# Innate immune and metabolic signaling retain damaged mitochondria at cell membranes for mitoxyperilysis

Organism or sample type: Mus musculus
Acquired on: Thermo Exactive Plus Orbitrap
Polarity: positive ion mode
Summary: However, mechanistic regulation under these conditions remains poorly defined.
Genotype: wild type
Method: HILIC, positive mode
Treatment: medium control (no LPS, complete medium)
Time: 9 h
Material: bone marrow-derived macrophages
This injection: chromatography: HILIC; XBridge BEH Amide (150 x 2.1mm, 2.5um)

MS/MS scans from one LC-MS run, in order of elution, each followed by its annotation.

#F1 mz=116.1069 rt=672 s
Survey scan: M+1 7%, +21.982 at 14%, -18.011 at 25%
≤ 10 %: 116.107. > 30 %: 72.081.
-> Composition C6H14NO+; not identified further. Estimated probability 1.00.
Peak formulas, by exact mass: 116.107 C6H14NO+ (precursor); 72.081 C4H10N+ (loss of C2H4O)

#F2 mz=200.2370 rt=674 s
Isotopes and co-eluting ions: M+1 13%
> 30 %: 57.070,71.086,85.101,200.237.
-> Composition C13H30N+; not identified further. Class: Organonitrogen compounds. Estimated probability 1.00.
Peak formulas, by exact mass: 200.237 C13H30N+ (precursor); 85.101 C6H13+ (loss of C7H17N); 71.086 C5H11+ (loss of C8H19N); 57.070 C4H9+ (loss of C9H21N)

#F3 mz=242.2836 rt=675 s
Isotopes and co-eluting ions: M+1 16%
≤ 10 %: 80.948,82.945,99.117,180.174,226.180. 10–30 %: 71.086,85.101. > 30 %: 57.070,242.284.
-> Composition C16H36N+; not identified further. Class: Organonitrogen compounds. Estimated probability 1.00.
Peak formulas, by exact mass: 242.284 C16H36N+ (precursor); 85.101 C6H13+ (loss of C10H23N); 71.086 C5H11+ (loss of C11H25N); 57.070 C4H9+ (loss of C12H27N)

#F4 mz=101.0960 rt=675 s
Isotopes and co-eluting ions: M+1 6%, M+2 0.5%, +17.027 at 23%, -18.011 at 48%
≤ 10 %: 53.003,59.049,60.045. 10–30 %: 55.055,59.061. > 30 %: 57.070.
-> Likely formula C6H12O ([M+H]+, ion C6H13O+). Class: Organooxygen compounds. Estimated probability 0.91.
Possible structures (probability): n-Butyl vinyl ether, C=COCCCC as [M+H]+: 0.09; 2-Butoxyethanol, CCCCOCCO as [M+H-H2O]+: 0.04; 1-ethenoxy-2-methylpropane, C=COCC(C)C as [M+H]+: 0.04; 3-methylpentanal, CCC(C)CC=O as [M+H]+: 0.03; 3,3-Dimethylbutyraldehyde, CC(C)(C)CC=O as [M+H]+: 0.03; other: 0.77
Peak formulas, by exact mass: 59.049 C3H7O+ (loss of C3H6); 57.070 C4H9+ (loss of C2H4O); 55.055 C4H7+ (loss of C2H6O)

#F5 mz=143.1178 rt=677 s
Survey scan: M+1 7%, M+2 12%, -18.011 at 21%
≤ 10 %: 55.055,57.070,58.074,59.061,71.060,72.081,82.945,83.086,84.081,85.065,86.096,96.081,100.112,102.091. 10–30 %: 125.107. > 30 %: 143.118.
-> Composition C7H15N2O+; not identified further. Estimated probability 0.92.
Peak formulas, by exact mass: 143.118 C7H15N2O+ (precursor); 125.107 C7H13N2+ (loss of H2O); 102.091 C5H12NO+ (loss of C2H3N); 100.112 C6H14N+ (loss of HNCO); 96.081 C6H10N+ (loss of CH5NO); 86.096 C5H12N+ (loss of C2H3NO); 85.065 C5H9O+ (loss of C2H6N2); 84.081 C5H10N+ (loss of C2H5NO); 72.081 C4H10N+ (loss of C3H5NO); 71.060 C3H7N2+ (loss of C4H8O); 59.061 C2H7N2+ (loss of C5H8O)

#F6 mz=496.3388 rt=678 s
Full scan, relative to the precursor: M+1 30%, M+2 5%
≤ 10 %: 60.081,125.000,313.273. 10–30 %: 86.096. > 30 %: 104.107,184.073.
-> Level 3: LPC 16:0 | C24H50NO7P | [M+H]+.
Peak formulas, by exact mass: 184.073 C5H15NO4P+; 125.000 C2H6O4P+; 104.107 C5H14NO+; 86.096 C5H12N+; 60.081 C3H10N+

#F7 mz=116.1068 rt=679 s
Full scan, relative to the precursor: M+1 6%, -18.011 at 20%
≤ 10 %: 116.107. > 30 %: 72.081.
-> Composition C6H14NO+; not identified further. Estimated probability 1.00.
Peak formulas, by exact mass: 116.107 C6H14NO+ (precursor); 72.081 C4H10N+ (loss of C2H4O)

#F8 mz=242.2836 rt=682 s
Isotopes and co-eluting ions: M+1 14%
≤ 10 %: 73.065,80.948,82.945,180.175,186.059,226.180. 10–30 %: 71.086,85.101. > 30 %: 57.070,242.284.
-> Composition C16H36N+; not identified further. Class: Organonitrogen compounds. Estimated probability 1.00.
Peak formulas, by exact mass: 242.284 C16H36N+ (precursor); 85.101 C6H13+ (loss of C10H23N); 71.086 C5H11+ (loss of C11H25N); 57.070 C4H9+ (loss of C12H27N)

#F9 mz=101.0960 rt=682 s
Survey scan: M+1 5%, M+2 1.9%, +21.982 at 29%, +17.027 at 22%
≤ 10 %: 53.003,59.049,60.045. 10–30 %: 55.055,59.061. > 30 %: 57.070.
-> Likely formula C6H12O ([M+H]+, ion C6H13O+). Class: Organooxygen compounds. Estimated probability 0.91.
Possible structures (probability): n-Butyl vinyl ether, C=COCCCC as [M+H]+: 0.09; 2-Butoxyethanol, CCCCOCCO as [M+H-H2O]+: 0.04; 1-ethenoxy-2-methylpropane, C=COCC(C)C as [M+H]+: 0.04; 3-methylpentanal, CCC(C)CC=O as [M+H]+: 0.03; 3,3-Dimethylbutyraldehyde, CC(C)(C)CC=O as [M+H]+: 0.03; other: 0.77
Peak formulas, by exact mass: 59.049 C3H7O+ (loss of C3H6); 57.070 C4H9+ (loss of C2H4O); 55.055 C4H7+ (loss of C2H6O)

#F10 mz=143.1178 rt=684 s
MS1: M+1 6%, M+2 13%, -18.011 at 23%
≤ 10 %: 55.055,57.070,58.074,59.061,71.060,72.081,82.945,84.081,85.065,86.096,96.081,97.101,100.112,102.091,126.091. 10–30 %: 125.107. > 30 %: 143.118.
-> Composition C7H15N2O+; not identified further. Estimated probability 0.92.
Peak formulas, by exact mass: 143.118 C7H15N2O+ (precursor); 125.107 C7H13N2+ (loss of H2O); 102.091 C5H12NO+ (loss of C2H3N); 100.112 C6H14N+ (loss of HNCO); 96.081 C6H10N+ (loss of CH5NO); 86.096 C5H12N+ (loss of C2H3NO); 85.065 C5H9O+ (loss of C2H6N2); 84.081 C5H10N+ (loss of C2H5NO); 72.081 C4H10N+ (loss of C3H5NO); 71.060 C3H7N2+ (loss of C4H8O); 59.061 C2H7N2+ (loss of C5H8O)

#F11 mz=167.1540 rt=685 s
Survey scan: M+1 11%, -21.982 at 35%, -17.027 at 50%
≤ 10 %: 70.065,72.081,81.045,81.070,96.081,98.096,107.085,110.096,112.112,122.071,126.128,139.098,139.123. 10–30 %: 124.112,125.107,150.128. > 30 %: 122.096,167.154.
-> Composition C10H19N2+; not identified further. Class: Organonitrogen compounds. Estimated probability 0.99.
Peak formulas, by exact mass: 167.154 C10H19N2+ (precursor); 150.128 C10H16N+ (loss of NH3); 139.123 C8H15N2+ (loss of C2H4); 126.128 C8H16N+ (loss of C2H3N); 125.107 C7H13N2+ (loss of C3H6); 124.112 C8H14N+ (loss of C2H5N); 122.096 C8H12N+ (loss of C2H7N); 112.112 C7H14N+ (loss of C3H5N); 110.096 C7H12N+ (loss of C3H7N); 107.085 C8H11+ (loss of C2H8N2); 98.096 C6H12N+ (loss of C4H7N); 96.081 C6H10N+ (loss of C4H9N); 81.070 C6H9+ (loss of C4H10N2); 81.045 C4H5N2+ (loss of C6H14); 72.081 C4H10N+ (loss of C6H9N); 70.065 C4H8N+ (loss of C6H11N)

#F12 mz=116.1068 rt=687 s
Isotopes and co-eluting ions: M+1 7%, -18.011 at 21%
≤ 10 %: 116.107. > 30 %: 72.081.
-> Composition C6H14NO+; not identified further. Estimated probability 1.00.
Peak formulas, by exact mass: 116.107 C6H14NO+ (precursor); 72.081 C4H10N+ (loss of C2H4O)

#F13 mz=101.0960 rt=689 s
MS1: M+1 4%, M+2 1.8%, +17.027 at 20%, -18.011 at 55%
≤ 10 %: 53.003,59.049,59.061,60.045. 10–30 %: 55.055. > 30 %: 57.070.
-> Likely formula C6H12O ([M+H]+, ion C6H13O+). Class: Organooxygen compounds. Estimated probability 0.91.
Possible structures (probability): n-Butyl vinyl ether, C=COCCCC as [M+H]+: 0.09; 2-Butoxyethanol, CCCCOCCO as [M+H-H2O]+: 0.04; 1-ethenoxy-2-methylpropane, C=COCC(C)C as [M+H]+: 0.04; 3-methylpentanal, CCC(C)CC=O as [M+H]+: 0.03; 3,3-Dimethylbutyraldehyde, CC(C)(C)CC=O as [M+H]+: 0.03; other: 0.77
Peak formulas, by exact mass: 59.049 C3H7O+ (loss of C3H6); 57.070 C4H9+ (loss of C2H4O); 55.055 C4H7+ (loss of C2H6O)

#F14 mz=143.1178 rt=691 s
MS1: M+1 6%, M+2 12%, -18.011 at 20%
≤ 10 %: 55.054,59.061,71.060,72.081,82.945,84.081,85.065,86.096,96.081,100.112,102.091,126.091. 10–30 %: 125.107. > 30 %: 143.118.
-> Composition C7H15N2O+; not identified further. Estimated probability 0.92.
Peak formulas, by exact mass: 143.118 C7H15N2O+ (precursor); 125.107 C7H13N2+ (loss of H2O); 102.091 C5H12NO+ (loss of C2H3N); 100.112 C6H14N+ (loss of HNCO); 96.081 C6H10N+ (loss of CH5NO); 86.096 C5H12N+ (loss of C2H3NO); 85.065 C5H9O+ (loss of C2H6N2); 84.081 C5H10N+ (loss of C2H5NO); 72.081 C4H10N+ (loss of C3H5NO); 71.060 C3H7N2+ (loss of C4H8O); 59.061 C2H7N2+ (loss of C5H8O)

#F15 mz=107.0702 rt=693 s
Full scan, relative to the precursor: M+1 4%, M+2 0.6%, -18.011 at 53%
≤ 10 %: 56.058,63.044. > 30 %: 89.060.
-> Composition C4H11O3+; not identified further. Estimated probability 0.99.
Possible structures for C4H10O3 [M+H]+ (probability): Diethylene glycol, OCCOCCO: 0.11; 1,2,4-Butanetriol, OCCC(O)CO: 0.05; other: 0.84
Peak formulas, by exact mass: 89.060 C4H9O2+ (loss of H2O); 63.044 C2H7O2+ (loss of C2H4O)

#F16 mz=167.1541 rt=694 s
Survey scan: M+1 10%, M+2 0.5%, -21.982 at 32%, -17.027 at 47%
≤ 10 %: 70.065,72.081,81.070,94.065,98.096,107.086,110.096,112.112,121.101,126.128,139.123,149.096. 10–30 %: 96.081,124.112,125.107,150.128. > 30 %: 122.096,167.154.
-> Composition C10H19N2+; not identified further. Class: Organonitrogen compounds. Estimated probability 0.99.
Peak formulas, by exact mass: 167.154 C10H19N2+ (precursor); 150.128 C10H16N+ (loss of NH3); 139.123 C8H15N2+ (loss of C2H4); 125.107 C7H13N2+ (loss of C3H6); 124.112 C8H14N+ (loss of C2H5N); 122.096 C8H12N+ (loss of C2H7N); 121.101 C9H13+ (loss of CH6N2); 112.112 C7H14N+ (loss of C3H5N); 110.096 C7H12N+ (loss of C3H7N); 107.086 C8H11+ (loss of C2H8N2); 98.096 C6H12N+ (loss of C4H7N); 96.081 C6H10N+ (loss of C4H9N); 81.070 C6H9+ (loss of C4H10N2); 72.081 C4H10N+ (loss of C6H9N); 70.065 C4H8N+ (loss of C6H11N)

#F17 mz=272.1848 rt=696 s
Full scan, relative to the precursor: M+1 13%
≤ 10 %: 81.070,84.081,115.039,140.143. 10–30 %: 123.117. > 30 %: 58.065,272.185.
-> Composition C14H26NO4+; not identified further. Class: Fatty Acyls. Estimated probability 1.00.
Peak formulas, by exact mass: 272.185 C14H26NO4+ (precursor); 140.143 C9H18N+ (loss of C5H8O4); 123.117 C9H15+ (loss of C5H11NO4); 115.039 C5H7O3+ (loss of C9H19NO); 84.081 C5H10N+ (loss of C9H16O4); 81.070 C6H9+ (loss of C8H17NO4); 58.065 C3H8N+

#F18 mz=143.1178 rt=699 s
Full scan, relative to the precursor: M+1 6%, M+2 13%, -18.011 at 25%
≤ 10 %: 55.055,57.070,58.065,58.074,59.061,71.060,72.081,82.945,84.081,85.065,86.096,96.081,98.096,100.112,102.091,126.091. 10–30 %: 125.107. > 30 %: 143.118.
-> Composition C7H15N2O+; not identified further. Estimated probability 0.92.
Peak formulas, by exact mass: 143.118 C7H15N2O+ (precursor); 125.107 C7H13N2+ (loss of H2O); 102.091 C5H12NO+ (loss of C2H3N); 100.112 C6H14N+ (loss of HNCO); 96.081 C6H10N+ (loss of CH5NO); 86.096 C5H12N+ (loss of C2H3NO); 85.065 C5H9O+ (loss of C2H6N2); 84.081 C5H10N+ (loss of C2H5NO); 72.081 C4H10N+ (loss of C3H5NO); 71.060 C3H7N2+ (loss of C4H8O); 59.061 C2H7N2+ (loss of C5H8O)

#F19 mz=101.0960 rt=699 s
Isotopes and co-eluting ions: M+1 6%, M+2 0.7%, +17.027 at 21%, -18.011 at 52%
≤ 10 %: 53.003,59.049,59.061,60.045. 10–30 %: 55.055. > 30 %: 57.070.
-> Likely formula C6H12O ([M+H]+, ion C6H13O+). Class: Organooxygen compounds. Estimated probability 0.91.
Possible structures (probability): n-Butyl vinyl ether, C=COCCCC as [M+H]+: 0.09; 2-Butoxyethanol, CCCCOCCO as [M+H-H2O]+: 0.04; 1-ethenoxy-2-methylpropane, C=COCC(C)C as [M+H]+: 0.04; 3-methylpentanal, CCC(C)CC=O as [M+H]+: 0.03; 3,3-Dimethylbutyraldehyde, CC(C)(C)CC=O as [M+H]+: 0.03; other: 0.77
Peak formulas, by exact mass: 59.049 C3H7O+ (loss of C3H6); 57.070 C4H9+ (loss of C2H4O); 55.055 C4H7+ (loss of C2H6O)

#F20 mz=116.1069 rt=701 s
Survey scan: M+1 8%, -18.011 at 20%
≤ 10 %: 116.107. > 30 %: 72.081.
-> Composition C6H14NO+; not identified further. Estimated probability 1.00.
Peak formulas, by exact mass: 116.107 C6H14NO+ (precursor); 72.081 C4H10N+ (loss of C2H4O)

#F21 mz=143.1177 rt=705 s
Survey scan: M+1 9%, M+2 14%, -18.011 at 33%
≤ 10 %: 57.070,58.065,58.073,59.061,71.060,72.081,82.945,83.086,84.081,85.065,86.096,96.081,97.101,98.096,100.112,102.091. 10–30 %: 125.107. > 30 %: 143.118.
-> Composition C7H15N2O+; not identified further. Estimated probability 0.92.
Peak formulas, by exact mass: 143.118 C7H15N2O+ (precursor); 125.107 C7H13N2+ (loss of H2O); 102.091 C5H12NO+ (loss of C2H3N); 100.112 C6H14N+ (loss of HNCO); 96.081 C6H10N+ (loss of CH5NO); 86.096 C5H12N+ (loss of C2H3NO); 85.065 C5H9O+ (loss of C2H6N2); 84.081 C5H10N+ (loss of C2H5NO); 72.081 C4H10N+ (loss of C3H5NO); 71.060 C3H7N2+ (loss of C4H8O); 59.061 C2H7N2+ (loss of C5H8O)

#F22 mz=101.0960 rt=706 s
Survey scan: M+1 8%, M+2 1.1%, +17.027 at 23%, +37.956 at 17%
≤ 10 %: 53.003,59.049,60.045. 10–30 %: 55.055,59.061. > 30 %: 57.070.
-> Likely formula C6H12O ([M+H]+, ion C6H13O+). Class: Organooxygen compounds. Estimated probability 0.91.
Possible structures (probability): n-Butyl vinyl ether, C=COCCCC as [M+H]+: 0.09; 2-Butoxyethanol, CCCCOCCO as [M+H-H2O]+: 0.04; 1-ethenoxy-2-methylpropane, C=COCC(C)C as [M+H]+: 0.04; 3-methylpentanal, CCC(C)CC=O as [M+H]+: 0.03; 3,3-Dimethylbutyraldehyde, CC(C)(C)CC=O as [M+H]+: 0.03; other: 0.77
Peak formulas, by exact mass: 59.049 C3H7O+ (loss of C3H6); 57.070 C4H9+ (loss of C2H4O); 55.055 C4H7+ (loss of C2H6O)

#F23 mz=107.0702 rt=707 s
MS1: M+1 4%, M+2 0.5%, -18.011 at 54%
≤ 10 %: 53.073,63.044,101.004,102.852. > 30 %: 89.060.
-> Likely formula C4H10O3 ([M+H]+, ion C4H11O3+). Estimated probability 0.77.
Possible structures for C4H10O3 [M+H]+ (probability): Diethylene glycol, OCCOCCO: 0.41; 1,2,4-Butanetriol, OCCC(O)CO: 0.14; 3-methoxypropane-1,2-diol, COCC(O)CO: 0.07; 1-Deoxy-threitol, CC(O)C(O)CO: 0.07; other: 0.31
Peak formulas, by exact mass: 89.060 C4H9O2+ (loss of H2O); 63.044 C2H7O2+ (loss of C2H4O)

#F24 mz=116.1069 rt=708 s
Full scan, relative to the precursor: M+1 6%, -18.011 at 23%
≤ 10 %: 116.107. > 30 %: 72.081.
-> Composition C6H14NO+; not identified further. Estimated probability 1.00.
Peak formulas, by exact mass: 116.107 C6H14NO+ (precursor); 72.081 C4H10N+ (loss of C2H4O)

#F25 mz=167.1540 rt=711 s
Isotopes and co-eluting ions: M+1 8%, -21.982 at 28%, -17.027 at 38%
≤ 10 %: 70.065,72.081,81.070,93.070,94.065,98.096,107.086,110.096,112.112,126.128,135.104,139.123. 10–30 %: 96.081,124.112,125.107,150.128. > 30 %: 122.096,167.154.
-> Composition C10H19N2+; not identified further. Class: Organonitrogen compounds. Estimated probability 0.99.
Peak formulas, by exact mass: 167.154 C10H19N2+ (precursor); 150.128 C10H16N+ (loss of NH3); 139.123 C8H15N2+ (loss of C2H4); 126.128 C8H16N+ (loss of C2H3N); 125.107 C7H13N2+ (loss of C3H6); 124.112 C8H14N+ (loss of C2H5N); 122.096 C8H12N+ (loss of C2H7N); 112.112 C7H14N+ (loss of C3H5N); 107.086 C8H11+ (loss of C2H8N2); 98.096 C6H12N+ (loss of C4H7N); 96.081 C6H10N+ (loss of C4H9N); 81.070 C6H9+ (loss of C4H10N2); 72.081 C4H10N+ (loss of C6H9N); 70.065 C4H8N+ (loss of C6H11N)

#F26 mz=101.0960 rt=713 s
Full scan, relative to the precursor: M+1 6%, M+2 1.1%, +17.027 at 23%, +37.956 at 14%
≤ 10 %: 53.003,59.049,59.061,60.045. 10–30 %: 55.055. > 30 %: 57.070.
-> Likely formula C6H12O ([M+H]+, ion C6H13O+). Class: Organooxygen compounds. Estimated probability 0.91.
Possible structures (probability): n-Butyl vinyl ether, C=COCCCC as [M+H]+: 0.09; 2-Butoxyethanol, CCCCOCCO as [M+H-H2O]+: 0.04; 1-ethenoxy-2-methylpropane, C=COCC(C)C as [M+H]+: 0.04; 3-methylpentanal, CCC(C)CC=O as [M+H]+: 0.03; 3,3-Dimethylbutyraldehyde, CC(C)(C)CC=O as [M+H]+: 0.03; other: 0.77
Peak formulas, by exact mass: 59.049 C3H7O+ (loss of C3H6); 57.070 C4H9+ (loss of C2H4O); 55.055 C4H7+ (loss of C2H6O)

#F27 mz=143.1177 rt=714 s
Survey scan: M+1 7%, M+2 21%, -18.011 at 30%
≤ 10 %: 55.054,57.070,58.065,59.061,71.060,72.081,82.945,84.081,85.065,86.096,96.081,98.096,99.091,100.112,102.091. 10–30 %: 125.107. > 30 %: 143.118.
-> Composition C7H15N2O+; not identified further. Estimated probability 0.92.
Peak formulas, by exact mass: 143.118 C7H15N2O+ (precursor); 125.107 C7H13N2+ (loss of H2O); 102.091 C5H12NO+ (loss of C2H3N); 100.112 C6H14N+ (loss of HNCO); 96.081 C6H10N+ (loss of CH5NO); 86.096 C5H12N+ (loss of C2H3NO); 85.065 C5H9O+ (loss of C2H6N2); 84.081 C5H10N+ (loss of C2H5NO); 72.081 C4H10N+ (loss of C3H5NO); 71.060 C3H7N2+ (loss of C4H8O); 59.061 C2H7N2+ (loss of C5H8O); 58.065 C3H8N+ (loss of C4H7NO); 57.070 C4H9+ (loss of C3H6N2O)

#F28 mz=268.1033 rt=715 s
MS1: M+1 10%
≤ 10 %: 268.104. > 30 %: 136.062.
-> C10H13N5O4, seen as [M+H]+; assigned to Adenosine, Nc1ncnc2c1ncn2C1OC(CO)C(O)C1O. Class: Purine nucleosides. Estimated probability 0.91.
Possible structures for C10H13N5O4 [M+H]+ (probability): Adenosine, Nc1ncnc2c1ncn2C1OC(CO)C(O)C1O: 0.91; other: 0.09
Peak formulas, by exact mass: 268.104 C10H14N5O4+ (precursor); 136.062 C5H6N5+ protonated adenine

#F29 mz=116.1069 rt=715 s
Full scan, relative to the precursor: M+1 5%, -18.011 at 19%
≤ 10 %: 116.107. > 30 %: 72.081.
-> Composition C6H14NO+; not identified further. Estimated probability 1.00.
Peak formulas, by exact mass: 116.107 C6H14NO+ (precursor); 72.081 C4H10N+ (loss of C2H4O)
